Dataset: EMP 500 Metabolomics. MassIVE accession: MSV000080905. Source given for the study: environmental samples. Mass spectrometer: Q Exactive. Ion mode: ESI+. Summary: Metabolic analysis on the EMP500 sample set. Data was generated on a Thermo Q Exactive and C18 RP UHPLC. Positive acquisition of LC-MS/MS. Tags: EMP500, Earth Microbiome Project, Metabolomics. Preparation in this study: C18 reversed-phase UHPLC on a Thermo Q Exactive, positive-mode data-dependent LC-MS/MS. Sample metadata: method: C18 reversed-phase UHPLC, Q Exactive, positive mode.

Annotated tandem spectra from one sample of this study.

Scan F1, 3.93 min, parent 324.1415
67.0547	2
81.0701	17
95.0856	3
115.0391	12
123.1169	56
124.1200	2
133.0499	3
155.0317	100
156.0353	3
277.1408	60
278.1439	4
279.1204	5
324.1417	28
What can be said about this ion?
Likely formula C14H23NO6 ([M+Na]+, ion C14H23NNaO6+). Likely class: Fatty Acyls. (p = 0.97).
Fragment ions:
- 81.0701 C6H9+
- 115.0391 C5H7O3+
- 123.1169 C9H15+
- 155.0317 C5H8NaO4+ loss of C9H15NO2
- 279.1204 C13H20NaO5+ loss of CH3NO
- 324.1417 C14H23NNaO6+ precursor

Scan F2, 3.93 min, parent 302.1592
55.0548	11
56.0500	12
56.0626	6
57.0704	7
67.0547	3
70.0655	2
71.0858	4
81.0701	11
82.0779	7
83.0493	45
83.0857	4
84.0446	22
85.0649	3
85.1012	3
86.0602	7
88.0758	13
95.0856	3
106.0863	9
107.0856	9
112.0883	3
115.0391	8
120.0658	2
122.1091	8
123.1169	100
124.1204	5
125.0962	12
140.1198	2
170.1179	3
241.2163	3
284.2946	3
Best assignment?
Composition C14H24NO6+; not identified further. (p = 0.96).
Fragment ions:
- 55.0548 C4H7+
- 56.0500 C3H6N+
- 57.0704 C4H9+
- 71.0858 C5H11+
- 81.0701 C6H9+
- 83.0493 C5H7O+
- 84.0446 C4H6NO+
- 86.0602 C4H8NO+
- 88.0758 C4H10NO+
- 106.0863 C4H12NO2+ loss of C10H12O4
- 107.0856 C8H11+ loss of C6H13NO6
- 115.0391 C5H7O3+ loss of C9H17NO3
- 123.1169 C9H15+ loss of C5H9NO6
- 125.0962 C8H13O+ loss of C6H11NO5

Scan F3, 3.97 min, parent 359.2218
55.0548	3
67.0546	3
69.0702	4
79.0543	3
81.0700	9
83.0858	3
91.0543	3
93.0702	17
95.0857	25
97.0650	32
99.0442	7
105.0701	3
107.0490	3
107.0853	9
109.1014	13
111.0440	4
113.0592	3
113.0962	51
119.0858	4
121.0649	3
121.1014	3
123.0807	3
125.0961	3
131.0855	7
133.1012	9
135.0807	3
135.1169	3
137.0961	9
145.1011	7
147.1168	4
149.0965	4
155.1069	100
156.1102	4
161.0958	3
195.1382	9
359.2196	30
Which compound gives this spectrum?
Composition C22H31O4+; not identified further. (p = 0.96).
Fragment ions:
- 81.0700 C6H9+
- 93.0702 C7H9+
- 95.0857 C7H11+
- 97.0650 C6H9O+
- 99.0442 C5H7O2+
- 107.0853 C8H11+
- 109.1014 C8H13+
- 111.0440 C6H7O2+
- 113.0962 C7H13O+
- 131.0855 C10H11+
- 133.1012 C10H13+
- 137.0961 C9H13O+
- 145.1011 C11H13+
- 149.0965 C10H13O+
- 155.1069 C9H15O2+
- 195.1382 C12H19O2+ loss of C10H12O2
- 359.2196 C22H31O4+ precursor

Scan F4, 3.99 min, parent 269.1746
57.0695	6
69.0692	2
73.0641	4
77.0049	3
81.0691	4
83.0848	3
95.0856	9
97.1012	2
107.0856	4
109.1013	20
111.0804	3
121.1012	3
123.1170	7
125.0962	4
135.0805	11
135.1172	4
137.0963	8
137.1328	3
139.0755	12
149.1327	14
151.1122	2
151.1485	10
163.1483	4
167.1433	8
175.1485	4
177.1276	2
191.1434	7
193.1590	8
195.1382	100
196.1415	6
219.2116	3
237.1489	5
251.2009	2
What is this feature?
Likely formula C15H24O4 ([M+H]+, ion C15H25O4+). (p = 0.91).
Fragment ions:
- 57.0695 C4H9+
- 95.0856 C7H11+ loss of C8H14O4
- 107.0856 C8H11+ loss of C7H14O4
- 109.1013 C8H13+ loss of C7H12O4
- 123.1170 C9H15+ loss of C6H10O4
- 125.0962 C8H13O+ loss of C7H12O3
- 135.0805 C9H11O+ loss of C6H14O3
- 137.0963 C9H13O+ loss of C6H12O3
- 139.0755 C8H11O2+ loss of C7H14O2
- 149.1327 C11H17+ loss of C4H8O4
- 151.1485 C11H19+ loss of C4H6O4
- 167.1433 C11H19O+ loss of C4H6O3
- 191.1434 C13H19O+ loss of C2H6O3
- 193.1590 C13H21O+ loss of C2H4O3
- 195.1382 C12H19O2+ loss of C3H6O2
- 237.1489 C14H21O3+ loss of CH4O

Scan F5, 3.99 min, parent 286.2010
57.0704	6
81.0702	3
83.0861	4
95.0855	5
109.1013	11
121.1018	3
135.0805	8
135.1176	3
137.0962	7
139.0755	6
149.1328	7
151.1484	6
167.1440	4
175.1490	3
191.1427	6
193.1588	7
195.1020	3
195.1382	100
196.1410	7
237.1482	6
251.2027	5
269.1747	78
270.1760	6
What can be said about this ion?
Composition C15H28NO4+; not identified further. (p = 1.00).
Fragment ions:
- 57.0704 C4H9+
- 83.0861 C6H11+
- 95.0855 C7H11+ loss of C8H17NO4
- 109.1013 C8H13+ loss of C7H15NO4
- 135.0805 C9H11O+ loss of C6H17NO3
- 137.0962 C9H13O+ loss of C6H15NO3
- 139.0755 C8H11O2+ loss of C7H17NO2
- 149.1328 C11H17+ loss of C4H11NO4
- 151.1484 C11H19+ loss of C4H9NO4
- 191.1427 C13H19O+ loss of C2H9NO3
- 193.1588 C13H21O+ loss of C2H7NO3
- 195.1382 C12H19O2+ loss of C3H9NO2
- 237.1482 C14H21O3+ loss of CH7NO
- 269.1747 C15H25O4+ loss of NH3

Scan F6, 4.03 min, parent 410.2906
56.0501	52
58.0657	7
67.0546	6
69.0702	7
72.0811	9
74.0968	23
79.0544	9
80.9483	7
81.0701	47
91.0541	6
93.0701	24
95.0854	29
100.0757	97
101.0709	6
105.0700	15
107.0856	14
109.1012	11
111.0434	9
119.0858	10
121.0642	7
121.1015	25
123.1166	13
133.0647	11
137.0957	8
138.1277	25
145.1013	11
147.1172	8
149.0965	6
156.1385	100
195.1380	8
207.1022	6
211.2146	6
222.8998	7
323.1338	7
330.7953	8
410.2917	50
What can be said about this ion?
Best ion formula, uncertain: C23H40NO5+. (p = 0.53).
Fragment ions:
- 56.0501 C3H6N+
- 58.0657 C3H8N+
- 67.0546 C5H7+
- 69.0702 C5H9+
- 72.0811 C4H10N+
- 74.0968 C4H12N+
- 79.0544 C6H7+
- 81.0701 C6H9+
- 91.0541 C7H7+
- 93.0701 C7H9+
- 95.0854 C7H11+
- 100.0757 C5H10NO+
- 105.0700 C8H9+
- 107.0856 C8H11+
- 109.1012 C8H13+
- 111.0434 C6H7O2+
- 119.0858 C9H11+
- 121.0642 C8H9O+
- 121.1015 C9H13+
- 123.1166 C9H15+
- 133.0647 C9H9O+
- 137.0957 C9H13O+
- 138.1277 C9H16N+
- 145.1013 C11H13+
- 147.1172 C11H15+
- 149.0965 C10H13O+
- 156.1385 C9H18NO+
- 195.1380 C12H19O2+
- 207.1022 C12H15O3+
- 410.2917 C23H40NO5+ precursor

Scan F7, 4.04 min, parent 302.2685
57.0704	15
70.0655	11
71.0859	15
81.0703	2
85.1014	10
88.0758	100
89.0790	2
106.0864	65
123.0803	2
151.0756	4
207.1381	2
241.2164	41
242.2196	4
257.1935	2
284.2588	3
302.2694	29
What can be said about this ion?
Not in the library, but it fragments like Lauryl diethanolamide (CCCCCCCCCCCC(=O)N(CCO)CCO) offset by +14.0157 = +CH2. (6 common, 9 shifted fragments) So [M+H]+ of C17H35NO3. Probably one more CH2 (methylated form or homolog); the site is not known. Treat the relationship as a lead only.
Fragment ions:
- 57.0704 C4H9+
- 70.0655 C4H8N+
- 71.0859 C5H11+
- 81.0703 C6H9+
- 85.1014 C6H13+
- 88.0758 C4H10NO+
- 106.0864 C4H12NO2+ loss of C13H24O
- 241.2164 C15H29O2+ loss of C2H7NO
- 284.2588 C17H34NO2+ loss of H2O
- 302.2694 C17H36NO3+ precursor

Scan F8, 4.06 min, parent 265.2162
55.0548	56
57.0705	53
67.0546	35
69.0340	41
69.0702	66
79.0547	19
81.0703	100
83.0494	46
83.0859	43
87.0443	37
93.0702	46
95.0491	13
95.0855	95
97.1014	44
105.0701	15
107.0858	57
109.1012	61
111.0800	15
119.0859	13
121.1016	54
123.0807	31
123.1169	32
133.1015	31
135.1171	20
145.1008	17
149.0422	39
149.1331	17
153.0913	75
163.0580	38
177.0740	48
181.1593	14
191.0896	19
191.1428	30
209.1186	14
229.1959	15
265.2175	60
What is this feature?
Composition C17H29O2+; not identified further. Likely class: Fatty Acyls. (p = 1.00).
Fragment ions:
- 55.0548 C4H7+
- 57.0705 C4H9+
- 67.0546 C5H7+ loss of C12H22O2
- 69.0340 C4H5O+ loss of C13H24O
- 69.0702 C5H9+ loss of C12H20O2
- 79.0547 C6H7+ loss of C11H22O2
- 81.0703 C6H9+ loss of C11H20O2
- 83.0494 C5H7O+ loss of C12H22O
- 83.0859 C6H11+ loss of C11H18O2
- 87.0443 C4H7O2+ loss of C13H22
- 93.0702 C7H9+ loss of C10H20O2
- 95.0491 C6H7O+ loss of C11H22O
- 95.0855 C7H11+ loss of C10H18O2
- 97.1014 C7H13+ loss of C10H16O2
- 105.0701 C8H9+ loss of C9H20O2
- 107.0858 C8H11+ loss of C9H18O2
- 109.1012 C8H13+ loss of C9H16O2
- 111.0800 C7H11O+ loss of C10H18O
- 119.0859 C9H11+ loss of C8H18O2
- 121.1016 C9H13+ loss of C8H16O2
- 123.0807 C8H11O+ loss of C9H18O
- 123.1169 C9H15+ loss of C8H14O2
- 133.1015 C10H13+ loss of C7H16O2
- 135.1171 C10H15+ loss of C7H14O2
- 145.1008 C11H13+ loss of C6H16O2
- 149.1331 C11H17+ loss of C6H12O2
- 153.0913 C9H13O2+ loss of C8H16
- 181.1593 C12H21O+ loss of C5H8O
- 191.1428 C13H19O+ loss of C4H10O
- 229.1959 C17H25+ loss of 2 H2O
- 265.2175 C17H29O2+ precursor

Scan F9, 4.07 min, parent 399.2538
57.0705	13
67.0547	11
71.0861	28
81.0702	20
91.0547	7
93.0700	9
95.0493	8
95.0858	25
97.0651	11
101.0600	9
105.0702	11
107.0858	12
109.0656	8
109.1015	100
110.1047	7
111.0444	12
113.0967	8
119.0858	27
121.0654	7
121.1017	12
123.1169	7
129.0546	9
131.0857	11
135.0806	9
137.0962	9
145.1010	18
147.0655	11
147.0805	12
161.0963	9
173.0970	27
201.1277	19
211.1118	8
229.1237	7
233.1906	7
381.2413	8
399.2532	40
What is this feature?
Composition C25H35O4+; not identified further. Likely class: Prenol lipids. (p = 1.00).
Fragment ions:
- 57.0705 C4H9+
- 67.0547 C5H7+
- 71.0861 C5H11+
- 81.0702 C6H9+
- 91.0547 C7H7+
- 93.0700 C7H9+
- 95.0493 C6H7O+
- 95.0858 C7H11+
- 97.0651 C6H9O+
- 101.0600 C5H9O2+
- 105.0702 C8H9+
- 107.0858 C8H11+
- 109.0656 C7H9O+
- 109.1015 C8H13+
- 111.0444 C6H7O2+
- 113.0967 C7H13O+
- 119.0858 C9H11+
- 121.0654 C8H9O+
- 121.1017 C9H13+
- 123.1169 C9H15+
- 129.0546 C6H9O3+
- 131.0857 C10H11+
- 135.0806 C9H11O+
- 137.0962 C9H13O+
- 145.1010 C11H13+
- 147.0655 C6H11O4+
- 147.0805 C10H11O+
- 161.0963 C11H13O+
- 173.0970 C12H13O+
- 201.1277 C14H17O+ loss of C11H18O3
- 211.1118 C15H15O+ loss of C10H20O3
- 229.1237 C15H17O2+ loss of C10H18O2
- 233.1906 C16H25O+ loss of C9H10O3
- 381.2413 C25H33O3+ loss of H2O
- 399.2532 C25H35O4+ precursor

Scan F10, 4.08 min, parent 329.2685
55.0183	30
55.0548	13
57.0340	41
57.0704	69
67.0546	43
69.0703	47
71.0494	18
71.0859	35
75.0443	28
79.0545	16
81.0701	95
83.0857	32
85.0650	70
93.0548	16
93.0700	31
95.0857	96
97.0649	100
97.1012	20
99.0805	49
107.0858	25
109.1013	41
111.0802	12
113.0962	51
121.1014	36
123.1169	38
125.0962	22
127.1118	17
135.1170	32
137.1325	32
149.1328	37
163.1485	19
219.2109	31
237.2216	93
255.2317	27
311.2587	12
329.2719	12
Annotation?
Likely formula C19H36O4 ([M+H]+, ion C19H37O4+). Likely class: Glycerolipids. (p = 0.96).
Fragment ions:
- 55.0183 C3H3O+
- 55.0548 C4H7+
- 57.0340 C3H5O+
- 57.0704 C4H9+
- 67.0546 C5H7+
- 69.0703 C5H9+
- 71.0494 C4H7O+
- 71.0859 C5H11+
- 75.0443 C3H7O2+
- 79.0545 C6H7+
- 81.0701 C6H9+
- 83.0857 C6H11+
- 85.0650 C5H9O+
- 93.0548 C3H9O3+
- 93.0700 C7H9+
- 95.0857 C7H11+
- 97.0649 C6H9O+
- 97.1012 C7H13+
- 99.0805 C6H11O+
- 107.0858 C8H11+
- 109.1013 C8H13+
- 111.0802 C7H11O+
- 113.0962 C7H13O+
- 121.1014 C9H13+
- 123.1169 C9H15+
- 125.0962 C8H13O+
- 127.1118 C8H15O+
- 135.1170 C10H15+ loss of C9H22O4
- 137.1325 C10H17+ loss of C9H20O4
- 149.1328 C11H17+ loss of C8H20O4
- 163.1485 C12H19+ loss of C7H18O4
- 219.2109 C16H27+ loss of C3H10O4
- 237.2216 C16H29O+ loss of C3H8O3
- 255.2317 C16H31O2+ loss of C3H6O2
- 311.2587 C19H35O3+ loss of H2O
- 329.2719 C19H37O4+ precursor

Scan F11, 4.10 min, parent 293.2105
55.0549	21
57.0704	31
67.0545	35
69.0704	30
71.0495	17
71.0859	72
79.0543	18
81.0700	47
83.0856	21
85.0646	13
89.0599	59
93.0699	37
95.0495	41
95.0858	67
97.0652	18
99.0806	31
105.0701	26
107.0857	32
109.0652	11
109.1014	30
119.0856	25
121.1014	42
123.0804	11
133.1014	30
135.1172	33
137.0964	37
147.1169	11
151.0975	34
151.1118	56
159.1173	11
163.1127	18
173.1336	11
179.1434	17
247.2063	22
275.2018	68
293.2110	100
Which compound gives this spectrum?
Composition C18H29O3+; not identified further. (p = 1.00).
Fragment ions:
- 55.0549 C4H7+
- 57.0704 C4H9+
- 67.0545 C5H7+
- 69.0704 C5H9+
- 71.0495 C4H7O+
- 71.0859 C5H11+
- 79.0543 C6H7+
- 81.0700 C6H9+
- 83.0856 C6H11+
- 85.0646 C5H9O+
- 93.0699 C7H9+
- 95.0495 C6H7O+ loss of C12H22O2
- 95.0858 C7H11+ loss of C11H18O3
- 97.0652 C6H9O+ loss of C12H20O2
- 99.0806 C6H11O+ loss of C12H18O2
- 105.0701 C8H9+ loss of C10H20O3
- 107.0857 C8H11+ loss of C10H18O3
- 109.0652 C7H9O+ loss of C11H20O2
- 109.1014 C8H13+ loss of C10H16O3
- 119.0856 C9H11+ loss of C9H18O3
- 121.1014 C9H13+ loss of C9H16O3
- 123.0804 C8H11O+ loss of C10H18O2
- 133.1014 C10H13+ loss of C8H16O3
- 135.1172 C10H15+ loss of C8H14O3
- 137.0964 C9H13O+ loss of C9H16O2
- 147.1169 C11H15+ loss of C7H14O3
- 151.1118 C10H15O+ loss of C8H14O2
- 159.1173 C12H15+ loss of C6H14O3
- 163.1127 C11H15O+ loss of C7H14O2
- 173.1336 C13H17+ loss of C5H12O3
- 179.1434 C12H19O+ loss of C6H10O2
- 247.2063 C17H27O+ loss of CH2O2
- 275.2018 C18H27O2+ loss of H2O
- 293.2110 C18H29O3+ precursor

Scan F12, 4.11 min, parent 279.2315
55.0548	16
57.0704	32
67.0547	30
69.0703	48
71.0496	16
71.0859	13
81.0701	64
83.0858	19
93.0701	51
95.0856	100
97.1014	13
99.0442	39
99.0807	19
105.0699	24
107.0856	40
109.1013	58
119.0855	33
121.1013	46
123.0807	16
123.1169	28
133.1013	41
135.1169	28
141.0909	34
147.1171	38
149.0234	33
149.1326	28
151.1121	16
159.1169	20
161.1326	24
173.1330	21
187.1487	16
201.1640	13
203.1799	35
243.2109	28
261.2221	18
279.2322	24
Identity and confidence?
Composition C18H31O2+; not identified further. Likely class: Fatty Acyls. (p = 1.00).
Fragment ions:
- 55.0548 C4H7+
- 57.0704 C4H9+
- 67.0547 C5H7+
- 69.0703 C5H9+
- 71.0496 C4H7O+
- 71.0859 C5H11+
- 81.0701 C6H9+ loss of C12H22O2
- 83.0858 C6H11+ loss of C12H20O2
- 93.0701 C7H9+ loss of C11H22O2
- 95.0856 C7H11+ loss of C11H20O2
- 97.1014 C7H13+ loss of C11H18O2
- 99.0442 C5H7O2+ loss of C13H24
- 99.0807 C6H11O+ loss of C12H20O
- 105.0699 C8H9+ loss of C10H22O2
- 107.0856 C8H11+ loss of C10H20O2
- 109.1013 C8H13+ loss of C10H18O2
- 119.0855 C9H11+ loss of C9H20O2
- 121.1013 C9H13+ loss of C9H18O2
- 123.0807 C8H11O+ loss of C10H20O
- 123.1169 C9H15+ loss of C9H16O2
- 133.1013 C10H13+ loss of C8H18O2
- 135.1169 C10H15+ loss of C8H16O2
- 141.0909 C8H13O2+ loss of C10H18
- 147.1171 C11H15+ loss of C7H16O2
- 149.1326 C11H17+ loss of C7H14O2
- 151.1121 C10H15O+ loss of C8H16O
- 161.1326 C12H17+ loss of C6H14O2
- 201.1640 C15H21+ loss of C3H10O2
- 203.1799 C15H23+ loss of C3H8O2
- 243.2109 C18H27+ loss of 2 H2O
- 261.2221 C18H29O+ loss of H2O
- 279.2322 C18H31O2+ precursor

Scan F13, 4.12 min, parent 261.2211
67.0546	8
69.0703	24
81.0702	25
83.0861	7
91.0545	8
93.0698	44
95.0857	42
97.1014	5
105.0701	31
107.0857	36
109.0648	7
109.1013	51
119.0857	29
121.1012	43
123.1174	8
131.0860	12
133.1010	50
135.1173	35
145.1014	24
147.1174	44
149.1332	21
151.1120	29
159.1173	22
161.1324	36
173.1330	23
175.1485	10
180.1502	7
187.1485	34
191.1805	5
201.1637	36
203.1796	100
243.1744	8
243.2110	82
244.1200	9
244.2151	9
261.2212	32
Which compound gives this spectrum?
Composition C18H29O+; not identified further. (p = 1.00).
Fragment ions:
- 67.0546 C5H7+ loss of C13H22O
- 69.0703 C5H9+ loss of C13H20O
- 81.0702 C6H9+ loss of C12H20O
- 83.0861 C6H11+ loss of C12H18O
- 91.0545 C7H7+ loss of C11H22O
- 93.0698 C7H9+ loss of C11H20O
- 95.0857 C7H11+ loss of C11H18O
- 97.1014 C7H13+ loss of C11H16O
- 105.0701 C8H9+ loss of C10H20O
- 107.0857 C8H11+ loss of C10H18O
- 109.0648 C7H9O+ loss of C11H20
- 109.1013 C8H13+ loss of C10H16O
- 119.0857 C9H11+ loss of C9H18O
- 121.1012 C9H13+ loss of C9H16O
- 123.1174 C9H15+ loss of C9H14O
- 131.0860 C10H11+ loss of C8H18O
- 133.1010 C10H13+ loss of C8H16O
- 135.1173 C10H15+ loss of C8H14O
- 145.1014 C11H13+ loss of C7H16O
- 147.1174 C11H15+ loss of C7H14O
- 149.1332 C11H17+ loss of C7H12O
- 151.1120 C10H15O+ loss of C8H14
- 159.1173 C12H15+ loss of C6H14O
- 161.1324 C12H17+ loss of C6H12O
- 173.1330 C13H17+ loss of C5H12O
- 175.1485 C13H19+ loss of C5H10O
- 187.1485 C14H19+ loss of C4H10O
- 191.1805 C14H23+ loss of C4H6O
- 201.1637 C15H21+ loss of C3H8O
- 203.1796 C15H23+ loss of C3H6O
- 243.2110 C18H27+ loss of H2O
- 261.2212 C18H29O+ precursor

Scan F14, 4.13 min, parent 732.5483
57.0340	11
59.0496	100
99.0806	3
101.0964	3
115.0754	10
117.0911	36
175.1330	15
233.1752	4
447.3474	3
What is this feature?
PPG (12), CC(O)COC(C)COC(C)COC(C)COC(C)COC(C)COC(C)COC(C)COC(C)COC(C)COC(C)COC(C)CO; C36H74O13, [M+NH4]+. No standard was run. Likely class: Organooxygen compounds. (p = 0.95).
Possible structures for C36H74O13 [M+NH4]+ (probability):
- PPG (12), CC(O)COC(C)COC(C)COC(C)COC(C)COC(C)COC(C)COC(C)COC(C)COC(C)COC(C)COC(C)CO, p=95%
- not listed, p=5%
Fragment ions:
- 57.0340 C3H5O+
- 59.0496 C3H7O+
- 115.0754 C6H11O2+
- 117.0911 C6H13O2+
- 175.1330 C9H19O3+
- 233.1752 C12H25O4+

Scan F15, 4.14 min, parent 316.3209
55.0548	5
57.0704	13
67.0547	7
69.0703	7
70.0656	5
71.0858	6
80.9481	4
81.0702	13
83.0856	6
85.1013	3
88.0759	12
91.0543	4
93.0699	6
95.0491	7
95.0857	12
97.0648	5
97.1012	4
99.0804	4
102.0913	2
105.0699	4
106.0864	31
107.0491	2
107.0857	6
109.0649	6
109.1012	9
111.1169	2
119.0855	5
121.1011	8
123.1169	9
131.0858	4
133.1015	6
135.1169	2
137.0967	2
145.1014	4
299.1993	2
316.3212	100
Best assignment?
Composition C19H42NO2+; not identified further. (p = 1.00).
Fragment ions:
- 55.0548 C4H7+
- 57.0704 C4H9+
- 67.0547 C5H7+
- 69.0703 C5H9+
- 71.0858 C5H11+
- 81.0702 C6H9+
- 83.0856 C6H11+
- 85.1013 C6H13+
- 93.0699 C7H9+
- 95.0857 C7H11+
- 97.0648 C6H9O+
- 97.1012 C7H13+
- 99.0804 C6H11O+
- 107.0857 C8H11+
- 109.1012 C8H13+
- 111.1169 C8H15+
- 121.1011 C9H13+ loss of C10H29NO2
- 123.1169 C9H15+ loss of C10H27NO2
- 135.1169 C10H15+ loss of C9H27NO2
- 316.3212 C19H42NO2+ precursor

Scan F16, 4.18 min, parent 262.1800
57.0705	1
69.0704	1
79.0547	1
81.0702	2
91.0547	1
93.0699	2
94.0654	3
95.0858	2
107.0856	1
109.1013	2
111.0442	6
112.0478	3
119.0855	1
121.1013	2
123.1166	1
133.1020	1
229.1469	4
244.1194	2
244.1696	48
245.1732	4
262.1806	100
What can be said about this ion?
Likely formula C16H23NO2 ([M+H]+, ion C16H24NO2+). (p = 0.84).
Fragment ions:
- 94.0654 C6H8N+ loss of C10H16O2
- 95.0858 C7H11+ loss of C9H13NO2
- 111.0442 C6H7O2+ loss of C10H17N
- 244.1696 C16H22NO+ loss of H2O
- 262.1806 C16H24NO2+ precursor

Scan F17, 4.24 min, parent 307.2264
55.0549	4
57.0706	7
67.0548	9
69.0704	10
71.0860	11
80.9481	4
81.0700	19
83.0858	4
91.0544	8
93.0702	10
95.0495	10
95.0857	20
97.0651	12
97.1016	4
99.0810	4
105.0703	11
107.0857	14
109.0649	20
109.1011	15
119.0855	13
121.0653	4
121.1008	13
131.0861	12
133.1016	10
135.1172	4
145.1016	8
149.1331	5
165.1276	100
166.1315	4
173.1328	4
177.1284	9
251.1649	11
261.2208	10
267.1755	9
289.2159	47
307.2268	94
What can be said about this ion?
Composition C19H31O3+; not identified further. (p = 1.00).
Fragment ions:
- 55.0549 C4H7+
- 57.0706 C4H9+
- 67.0548 C5H7+
- 69.0704 C5H9+
- 71.0860 C5H11+
- 81.0700 C6H9+
- 83.0858 C6H11+
- 91.0544 C7H7+
- 93.0702 C7H9+
- 95.0495 C6H7O+
- 95.0857 C7H11+
- 97.0651 C6H9O+
- 97.1016 C7H13+
- 99.0810 C6H11O+
- 105.0703 C8H9+
- 107.0857 C8H11+
- 109.0649 C7H9O+ loss of C12H22O2
- 109.1011 C8H13+ loss of C11H18O3
- 119.0855 C9H11+ loss of C10H20O3
- 121.0653 C8H9O+ loss of C11H22O2
- 121.1008 C9H13+ loss of C10H18O3
- 131.0861 C10H11+ loss of C9H20O3
- 133.1016 C10H13+ loss of C9H18O3
- 135.1172 C10H15+ loss of C9H16O3
- 145.1016 C11H13+ loss of C8H18O3
- 149.1331 C11H17+ loss of C8H14O3
- 165.1276 C11H17O+ loss of C8H14O2
- 173.1328 C13H17+ loss of C6H14O3
- 177.1284 C12H17O+ loss of C7H14O2
- 251.1649 C15H23O3+ loss of C4H8
- 261.2208 C18H29O+ loss of CH2O2
- 289.2159 C19H29O2+ loss of H2O
- 307.2268 C19H31O3+ precursor

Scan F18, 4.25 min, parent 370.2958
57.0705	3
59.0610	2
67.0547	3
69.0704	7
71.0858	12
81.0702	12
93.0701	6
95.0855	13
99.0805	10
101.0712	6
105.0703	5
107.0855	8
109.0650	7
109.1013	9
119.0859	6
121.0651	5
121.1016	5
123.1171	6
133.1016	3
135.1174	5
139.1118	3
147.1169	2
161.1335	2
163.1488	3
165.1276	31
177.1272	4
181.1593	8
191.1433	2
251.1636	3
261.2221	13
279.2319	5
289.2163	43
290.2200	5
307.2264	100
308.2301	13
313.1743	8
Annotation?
Likely formula C21H36O4 ([M+NH4]+, ion C21H40NO4+). (p = 0.93).
Fragment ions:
- 69.0704 C5H9+
- 71.0858 C5H11+
- 81.0702 C6H9+
- 93.0701 C7H9+
- 95.0855 C7H11+
- 99.0805 C6H11O+
- 105.0703 C8H9+
- 107.0855 C8H11+
- 109.0650 C7H9O+
- 109.1013 C8H13+
- 119.0859 C9H11+
- 121.0651 C8H9O+
- 121.1016 C9H13+
- 123.1171 C9H15+
- 135.1174 C10H15+
- 165.1276 C11H17O+
- 177.1272 C12H17O+ loss of C9H23NO3
- 181.1593 C12H21O+ loss of C9H19NO3
- 261.2221 C18H29O+ loss of C3H11NO3
- 279.2319 C18H31O2+ loss of C3H9NO2
- 289.2163 C19H29O2+ loss of C2H11NO2
- 307.2264 C19H31O3+ loss of C2H9NO
